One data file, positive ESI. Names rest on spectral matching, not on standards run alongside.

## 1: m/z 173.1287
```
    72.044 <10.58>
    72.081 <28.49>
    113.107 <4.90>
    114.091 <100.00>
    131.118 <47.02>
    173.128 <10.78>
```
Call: The ion is C8H17N2O2+. May be an in-source fragment. Observed at 1.4 min.
Assigned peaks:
72.044 = C3H6NO+
72.081 = C4H10N+
113.107 = C6H13N2+ (loss of C2H4O2)
114.091 = C6H12NO+ (loss of C2H5NO)
131.118 = C6H15N2O+ (loss of C2H2O)
173.128 = C8H17N2O2+ precursor

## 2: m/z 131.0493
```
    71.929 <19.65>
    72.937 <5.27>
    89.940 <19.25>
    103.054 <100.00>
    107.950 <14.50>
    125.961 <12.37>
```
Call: The ion is C9H7O+. Observed at 1.7 min.
Assigned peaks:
103.054 = C8H7+ (loss of CO)

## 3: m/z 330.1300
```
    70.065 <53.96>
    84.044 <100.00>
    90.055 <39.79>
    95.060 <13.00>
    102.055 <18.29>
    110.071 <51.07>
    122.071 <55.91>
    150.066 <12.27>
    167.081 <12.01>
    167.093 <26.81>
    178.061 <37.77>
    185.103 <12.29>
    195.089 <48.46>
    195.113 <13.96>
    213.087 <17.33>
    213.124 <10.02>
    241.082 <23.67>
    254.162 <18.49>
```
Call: The ion is C13H20N3O7+. Observed at 1.3 min.
Assigned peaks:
70.065 = C4H8N+
84.044 = C4H6NO+
90.055 = C3H8NO2+
95.060 = C5H7N2+
102.055 = C4H8NO2+
110.071 = C5H8N3+
122.071 = C6H8N3+
150.066 = C7H8N3O+
167.081 = C8H11N2O2+
178.061 = C8H8N3O2+
195.089 = C10H13NO3+•
195.113 = C10H15N2O2+
213.087 = C9H13N2O4+
213.124 = C10H17N2O3+
241.082 = C10H13N2O5+ (loss of C3H7NO2)
Possible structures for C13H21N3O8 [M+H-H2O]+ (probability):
Glu-Glu-Ala, CC(NC(=O)C(CCC(=O)O)NC(=O)C(N)CCC(=O)O)C(=O)O (0.18)
not listed (0.82)

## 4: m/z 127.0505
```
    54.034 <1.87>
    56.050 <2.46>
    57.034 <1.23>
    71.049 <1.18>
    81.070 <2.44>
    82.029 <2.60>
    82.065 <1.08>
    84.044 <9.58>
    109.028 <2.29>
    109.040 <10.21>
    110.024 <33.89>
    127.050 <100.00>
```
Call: [M+H]+ of Thymine (C5H6N2O2); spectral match. Cc1cnc(O)nc1O No standard was run, so an isomer is possible. Observed at 1.4 min.
Assigned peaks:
54.034 = C3H4N+ (loss of C2H3NO2)
56.050 = C3H6N+ (loss of C2HNO2)
82.029 = C4H4NO+ (loss of CH3NO)
84.044 = C4H6NO+ (loss of HNCO)
109.040 = C5H5N2O+ (loss of H2O)
110.024 = C5H4NO2+ (loss of NH3)
127.050 = C5H7N2O2+ precursor

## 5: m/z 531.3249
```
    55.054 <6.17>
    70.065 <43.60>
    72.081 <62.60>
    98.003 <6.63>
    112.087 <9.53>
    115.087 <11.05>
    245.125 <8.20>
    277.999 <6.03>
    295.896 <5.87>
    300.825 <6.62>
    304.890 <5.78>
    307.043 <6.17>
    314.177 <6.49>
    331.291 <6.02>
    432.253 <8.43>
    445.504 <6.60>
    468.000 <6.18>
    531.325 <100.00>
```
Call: C22H43N8O7+; most likely C22H42N8O7 as [M+H]+. No structure assigned. Observed at 1.6 min.
Assigned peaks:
55.054 = C4H7+
70.065 = C4H8N+
72.081 = C4H10N+
112.087 = C5H10N3+
115.087 = C5H11N2O+
531.325 = C22H43N8O7+ precursor
Possible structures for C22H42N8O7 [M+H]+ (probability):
CC(NC(=O)C(N)C(C)C)C(=O)NC(CCCNC(=N)N)C(=O)NC(CO)C(=O)NC(C(=O)O)C(C)C (in silico) (0.16)
not listed (0.84)

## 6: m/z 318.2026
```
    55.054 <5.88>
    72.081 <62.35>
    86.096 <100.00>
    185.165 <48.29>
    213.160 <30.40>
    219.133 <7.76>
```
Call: C14H28N3O5+; most likely C14H27N3O5 as [M+H]+. No structure assigned. Likely class: Polypeptides. Observed at 2.0 min.
Assigned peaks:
55.054 = C4H7+
72.081 = C4H10N+
86.096 = C5H12N+
185.165 = C10H21N2O+
213.160 = C11H21N2O2+
219.133 = C9H19N2O4+ (loss of C5H9NO)
Possible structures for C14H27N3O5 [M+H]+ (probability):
Val-Ile-Ser, CCC(C)C(NC(=O)C(N)C(C)C)C(=O)NC(CO)C(=O)O (0.13)
Val-Leu-Ser, CC(C)CC(NC(=O)C(N)C(C)C)C(=O)NC(CO)C(=O)O (0.06)
Ile-Val-Ser, CCC(C)C(N)C(=O)NC(C(=O)NC(CO)C(=O)O)C(C)C (0.06)
Leu-Val-Ser, CC(C)CC(N)C(=O)NC(C(=O)NC(CO)C(=O)O)C(C)C (0.03)
not listed (0.72)

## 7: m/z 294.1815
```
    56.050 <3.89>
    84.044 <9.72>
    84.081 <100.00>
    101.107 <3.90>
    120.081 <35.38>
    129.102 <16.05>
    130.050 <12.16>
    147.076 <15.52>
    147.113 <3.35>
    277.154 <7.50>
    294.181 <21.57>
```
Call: C15H24N3O3+; most likely C15H23N3O3 as [M+H]+. No structure assigned. Observed at 1.2 min.
Assigned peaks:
84.044 = C4H6NO+
84.081 = C5H10N+
120.081 = C8H10N+
129.102 = C6H13N2O+
130.050 = C5H8NO3+
147.076 = C5H11N2O3+
277.154 = C15H21N2O3+ (loss of NH3)
294.181 = C15H24N3O3+ precursor
Possible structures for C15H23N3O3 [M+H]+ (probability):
Lysylphenylalanine, NCCCCC(N)C(=O)NC(Cc1ccccc1)C(=O)O (0.47)
phenylalanyllysine, NCCCCC(NC(=O)C(N)Cc1ccccc1)C(=O)O (0.11)
not listed (0.42)

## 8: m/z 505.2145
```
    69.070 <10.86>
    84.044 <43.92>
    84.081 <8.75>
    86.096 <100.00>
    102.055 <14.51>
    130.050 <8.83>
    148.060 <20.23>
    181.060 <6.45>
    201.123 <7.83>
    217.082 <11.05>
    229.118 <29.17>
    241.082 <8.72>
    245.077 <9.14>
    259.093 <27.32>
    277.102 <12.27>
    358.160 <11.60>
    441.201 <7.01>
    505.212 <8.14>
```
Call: C20H33N4O11+; most likely C20H32N4O11 as [M+H]+. No structure assigned. Observed at 1.4 min.
Assigned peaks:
69.070 = C5H9+
84.044 = C4H6NO+
84.081 = C5H10N+
86.096 = C5H12N+
102.055 = C4H8NO2+
130.050 = C5H8NO3+
148.060 = C5H10NO4+
181.060 = C8H9N2O3+
201.123 = C9H17N2O3+
217.082 = C8H13N2O5+
229.118 = C10H17N2O4+
241.082 = C10H13N2O5+
245.077 = C9H13N2O6+
259.093 = C10H15N2O6+
277.102 = C10H17N2O7+
358.160 = C15H24N3O7+
505.212 = C20H33N4O11+ precursor
Possible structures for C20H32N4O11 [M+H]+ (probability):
CCC(C)C(N)C(=O)NC(CC(=O)O)C(=O)NC(CCC(=O)O)C(=O)NC(CCC(=O)O)C(=O)O (in silico) (0.15)
not listed (0.85)

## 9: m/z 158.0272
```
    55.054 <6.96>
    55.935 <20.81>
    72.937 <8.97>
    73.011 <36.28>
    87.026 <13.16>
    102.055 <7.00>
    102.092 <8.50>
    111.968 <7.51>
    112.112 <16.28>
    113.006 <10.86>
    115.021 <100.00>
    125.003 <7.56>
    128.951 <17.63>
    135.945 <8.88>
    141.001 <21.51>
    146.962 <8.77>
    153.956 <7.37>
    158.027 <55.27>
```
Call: The ion is C6H8NO2S+. Observed at 1.4 min.
Assigned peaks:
55.054 = C4H7+
73.011 = C3H5S+ (loss of C3H3NO2)
87.026 = C4H7S+ (loss of C2HNO2)
113.006 = C5H5OS+ (loss of CH3NO)
115.021 = C5H7OS+ (loss of HNCO)
141.001 = C6H5O2S+ (loss of NH3)
158.027 = C6H8NO2S+ precursor

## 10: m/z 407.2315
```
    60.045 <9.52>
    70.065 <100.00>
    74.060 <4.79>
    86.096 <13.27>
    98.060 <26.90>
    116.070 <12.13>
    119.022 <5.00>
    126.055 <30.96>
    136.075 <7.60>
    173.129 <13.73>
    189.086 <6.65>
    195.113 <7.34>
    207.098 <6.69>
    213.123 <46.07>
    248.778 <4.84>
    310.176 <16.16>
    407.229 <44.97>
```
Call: C20H31N4O5+; most likely C20H30N4O5 as [M+H]+. No structure assigned. Observed at 2.7 min.
Assigned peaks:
60.045 = C2H6NO+
70.065 = C4H8N+
74.060 = C3H8NO+
86.096 = C5H12N+
98.060 = C5H8NO+
116.070 = C5H10NO2+
126.055 = C6H8NO2+
136.075 = C8H10NO+
173.129 = C8H17N2O2+
195.113 = C10H15N2O2+
207.098 = C7H15N2O5+
213.123 = C10H17N2O3+
310.176 = C15H24N3O4+ (loss of C5H7NO)
407.229 = C20H31N4O5+ precursor
Possible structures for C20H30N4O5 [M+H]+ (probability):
O=C(O)C1CCCN1C(=O)C1CCCN1C(=O)C1CCCN1C(=O)C1CCCN1 (in silico) (0.22)
O=C(OC(=O)C1CCCN1C(=O)C1CCCN1)C1CCCN1C(=O)C1CCCN1 (0.03)
not listed (0.75)

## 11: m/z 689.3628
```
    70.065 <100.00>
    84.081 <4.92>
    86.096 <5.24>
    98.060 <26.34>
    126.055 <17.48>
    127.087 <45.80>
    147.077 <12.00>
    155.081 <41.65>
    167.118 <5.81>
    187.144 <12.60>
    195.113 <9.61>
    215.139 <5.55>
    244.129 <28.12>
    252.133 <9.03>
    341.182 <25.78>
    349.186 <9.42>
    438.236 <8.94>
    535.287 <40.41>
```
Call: C32H49N8O9+; most likely C32H48N8O9 as [M+H]+. No structure assigned. Likely class: Polypeptides. Observed at 3.1 min.
Assigned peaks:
70.065 = C4H8N+
84.081 = C5H10N+
86.096 = C5H12N+
98.060 = C5H8NO+
126.055 = C6H8NO2+
127.087 = C6H11N2O+
147.077 = C5H11N2O3+
155.081 = C7H11N2O2+
167.118 = C9H15N2O+
187.144 = C9H19N2O2+
195.113 = C10H15N2O2+
215.139 = C10H19N2O3+
244.129 = C10H18N3O4+
252.133 = C12H18N3O3+
349.186 = C16H29O8+
535.287 = C25H39N6O7+
Possible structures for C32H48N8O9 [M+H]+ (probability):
NCC(=O)N1CCCC1C(=O)N1CCCC1C(=O)N1CCCC1C(=O)N1CCCC1C(=O)N1CCCC1C(=O)NC(CCC(N)=O)C(=O)O (in silico) (0.22)
not listed (0.78)

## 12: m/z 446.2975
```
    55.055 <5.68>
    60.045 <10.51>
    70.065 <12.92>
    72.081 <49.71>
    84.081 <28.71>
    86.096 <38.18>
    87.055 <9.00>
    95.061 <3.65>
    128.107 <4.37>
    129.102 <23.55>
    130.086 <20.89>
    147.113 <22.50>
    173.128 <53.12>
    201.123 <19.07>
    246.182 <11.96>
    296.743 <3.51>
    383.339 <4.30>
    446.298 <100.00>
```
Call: C20H40N5O6+; most likely C20H39N5O6 as [M+H]+. No structure assigned. Likely class: Polypeptides. Observed at 2.8 min.
Assigned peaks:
55.055 = C4H7+
60.045 = C2H6NO+
70.065 = C4H8N+
72.081 = C4H10N+
84.081 = C5H10N+
86.096 = C5H12N+
87.055 = C3H7N2O+
95.061 = C5H7N2+
128.107 = C7H14NO+
129.102 = C6H13N2O+
130.086 = C6H12NO2+
147.113 = C6H15N2O2+
173.128 = C8H17N2O2+
201.123 = C9H17N2O3+
246.182 = C11H24N3O3+
446.298 = C20H40N5O6+ precursor
Possible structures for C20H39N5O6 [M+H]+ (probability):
CC(C)CC(NC(=O)C(N)CO)C(=O)NC(C(=O)NC(CCCCN)C(=O)O)C(C)C (in silico) (0.14)
CCC(C)C(NC(=O)C(N)CO)C(=O)NC(C(=O)NC(CCCCN)C(=O)O)C(C)C (in silico) (0.06)
not listed (0.80)

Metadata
Source: Homo sapiens
Acquired on: Q Exactive
Sample: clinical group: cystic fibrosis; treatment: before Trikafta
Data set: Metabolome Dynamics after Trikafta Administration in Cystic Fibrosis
Keywords: Cystic fibrosis, TRIKAFTA
